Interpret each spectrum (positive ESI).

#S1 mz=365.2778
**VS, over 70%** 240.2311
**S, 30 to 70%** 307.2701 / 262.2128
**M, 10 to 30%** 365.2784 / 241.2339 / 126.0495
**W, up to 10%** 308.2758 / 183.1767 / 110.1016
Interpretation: Lauramidopropyl betaine, CCCCCCCCCCCC(=O)NCCC[N+](C)(C)CC(=O)[O-] or a close isomer (C19H38N2O3, [M+Na]+). Likely class: Carboxylic acids and derivatives. Retention 5.4 min.
Chance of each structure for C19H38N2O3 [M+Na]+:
  Lauramidopropyl betaine, CCCCCCCCCCCC(=O)NCCC[N+](C)(C)CC(=O)[O-]: 0.92
  something else: 0.08
Peaks:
  240.2311 = C15H30NO+
  262.2128 = C15H29NNaO+
  307.2701 = C17H36N2NaO+ (C2H2O2 lost)
  365.2784 = C19H38N2NaO3+ precursor

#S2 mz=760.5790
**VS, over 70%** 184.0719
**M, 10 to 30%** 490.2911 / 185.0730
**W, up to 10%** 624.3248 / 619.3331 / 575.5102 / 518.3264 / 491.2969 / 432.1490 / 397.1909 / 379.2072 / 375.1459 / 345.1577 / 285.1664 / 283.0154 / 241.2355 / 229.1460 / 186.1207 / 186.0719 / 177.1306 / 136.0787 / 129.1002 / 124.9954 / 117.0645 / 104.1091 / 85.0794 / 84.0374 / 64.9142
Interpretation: [M+H]+ of PC 34:1, C42H82NO8P. Retention 6.2 min.
Peaks:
  490.2911 = C24H45NO7P+
  518.3264 = C26H49NO7P+

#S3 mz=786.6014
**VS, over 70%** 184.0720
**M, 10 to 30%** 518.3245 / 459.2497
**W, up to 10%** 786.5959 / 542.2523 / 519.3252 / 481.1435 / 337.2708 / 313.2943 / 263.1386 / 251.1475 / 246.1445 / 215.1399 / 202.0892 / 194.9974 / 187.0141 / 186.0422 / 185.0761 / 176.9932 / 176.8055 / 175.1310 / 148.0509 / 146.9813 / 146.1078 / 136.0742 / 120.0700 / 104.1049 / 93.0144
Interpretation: The ion is C44H85NO8P+. Likely class: Glycerophospholipids. Retention 6.7 min.
Peaks:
  187.0141 = C7H8O4P+
  459.2497 = C23H40O7P+
  518.3245 = C26H49NO7P+
  786.5959 = C44H85NO8P+ precursor

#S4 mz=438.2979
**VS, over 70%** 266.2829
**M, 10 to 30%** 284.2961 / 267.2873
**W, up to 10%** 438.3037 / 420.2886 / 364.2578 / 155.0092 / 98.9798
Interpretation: Likely formula C21H44NO6P ([M+H]+, ion C21H45NO6P+). Retention 6.9 min.
Peaks:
  155.0092 = C3H8O5P+
  266.2829 = C18H36N+
  284.2961 = C18H38NO+
  420.2886 = C21H43NO5P+ (H2O lost)

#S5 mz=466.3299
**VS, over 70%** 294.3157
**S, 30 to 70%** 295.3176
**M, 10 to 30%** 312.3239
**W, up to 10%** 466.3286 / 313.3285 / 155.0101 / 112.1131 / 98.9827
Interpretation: Likely formula C23H48NO6P ([M+H]+, ion C23H49NO6P+). Likely class: Glycerophospholipids. Retention 7.5 min.
Chance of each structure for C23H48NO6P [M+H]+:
  CCCCCCCCC=CCCCCCCCCNCCOP(=O)(O)OCC(O)CO (in silico): 0.09
  something else: 0.91
Peaks:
  155.0101 = C3H8O5P+
  294.3157 = C20H40N+
  312.3239 = C20H42NO+
  466.3286 = C23H49NO6P+ precursor

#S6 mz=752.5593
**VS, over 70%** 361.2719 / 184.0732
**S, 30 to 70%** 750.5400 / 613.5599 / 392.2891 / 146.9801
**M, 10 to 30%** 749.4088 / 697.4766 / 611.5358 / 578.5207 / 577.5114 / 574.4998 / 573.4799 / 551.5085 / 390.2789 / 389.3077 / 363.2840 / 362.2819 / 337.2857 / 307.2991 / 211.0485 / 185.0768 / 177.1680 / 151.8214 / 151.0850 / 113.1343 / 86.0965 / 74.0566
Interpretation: The ion is C43H79NO7P+. Likely class: Glycerophospholipids. Retention 8.3 min.
Peaks:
  86.0965 = C5H12N+
  307.2991 = C21H39O+
  337.2857 = C18H42O3P+
  361.2719 = C23H37O3+
  389.3077 = C28H39N+•
  390.2789 = C27H36NO+
  551.5085 = C38H65NO+•
  611.5358 = C41H71O3+

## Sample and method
Organism or sample type: Homo sapiens
MS platform: maXis
Study design: Sputum samples were collected from a single non-cystic fibrosis patient at several time points. The design is a longitudinal series with three injections per time point, plus blanks.
This injection: time: day -65; method: maXis; material: sputum; clinical group: non-cystic fibrosis
Project: Rapid Response non-CF1
